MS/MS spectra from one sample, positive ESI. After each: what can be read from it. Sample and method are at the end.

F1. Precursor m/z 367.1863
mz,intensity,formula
74.024,4,C2H4NO2+
83.049,2,C5H7O+
86.096,9,C5H12N+
108.044,4,C6H6NO+
112.076,3,C6H10NO+
130.086,8,C6H12NO2+
132.102,5,C6H14NO2+
136.039,25,C7H6NO2+
151.073,2,
154.050,12,C7H8NO3+
185.117,2,C10H17O3+ loss of C8H10N2O3
214.071,2,C9H12NO5+ loss of C9H15NO
303.171,2,C17H23N2O3+ loss of CH2O2 + H2O
305.100,2,
321.181,14,C17H25N2O4+ loss of CH2O2
322.185,2,
349.176,38,C18H25N2O5+ loss of H2O
350.179,5,
367.186,100,C18H27N2O6+ precursor
Best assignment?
Likely formula C18H26N2O6 ([M+H]+, ion C18H27N2O6+). Estimated probability 0.96. tR 3.1 min.

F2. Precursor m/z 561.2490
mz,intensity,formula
95.049,2,C6H7O+
163.073,1,
177.088,6,
207.099,10,
253.141,1,
261.107,1,
283.151,2,
293.133,1,C10H18N6NaO3+
303.159,1,
337.160,4,C12H22N6NaO4+
351.176,1,
381.186,6,C14H26N6NaO5+ loss of C6H12O6
383.204,1,
441.206,3,
469.202,2,C17H30N6NaO8+ loss of C3H8O3
471.218,3,C17H32N6NaO8+ loss of C3H6O3
499.213,2,C18H32N6NaO9+ loss of C2H6O2
501.228,9,C18H34N6NaO9+ loss of C2H4O2
529.223,4,C19H34N6NaO10+ loss of CH4O
531.239,2,C19H36N6NaO10+ loss of CH2O
543.236,1,
561.249,100,C20H38N6NaO11+ precursor
Identity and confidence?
The ion is C20H38N6NaO11+. Another ion of the same compound would help confirm this. Estimated probability 0.91. tR 3.4 min.

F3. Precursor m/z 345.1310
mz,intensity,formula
69.070,2,C5H9+
81.070,3,C6H9+
95.049,4,C6H7O+
95.086,3,C7H11+
109.101,4,C8H13+
119.086,2,C9H11+
121.101,3,C9H13+
123.044,3,C7H7O2+
145.101,3,C11H13+
147.117,3,C11H15+ loss of C6H7NaO6
163.073,24,C8H12NaO2+ loss of C9H10O4
164.077,2,
177.088,42,C9H14NaO2+ loss of C8H8O4
186.113,12,
187.148,3,C14H19+ loss of C3H3NaO6
201.164,2,
207.099,28,C10H16NaO3+ loss of C7H6O3
224.001,5,
239.124,3,
313.105,4,C16H18NaO5+ loss of CH4O
327.193,2,
345.131,100,C17H22NaO6+ precursor
Annotation?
Likely formula C17H22O6 ([M+Na]+, ion C17H22NaO6+). Estimated probability 0.92. tR 4.2 min.

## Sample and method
Species: Alternaria
Acquired on: Q Exactive
Study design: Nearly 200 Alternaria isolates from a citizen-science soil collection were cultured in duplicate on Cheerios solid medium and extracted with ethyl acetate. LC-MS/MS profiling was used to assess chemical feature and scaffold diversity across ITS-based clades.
Extract: ethyl acetate
Time: 3 weeks
Method: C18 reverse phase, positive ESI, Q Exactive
Material: fungal culture extract
Title: Chemical and Genetic Fungal Diversity
MassIVE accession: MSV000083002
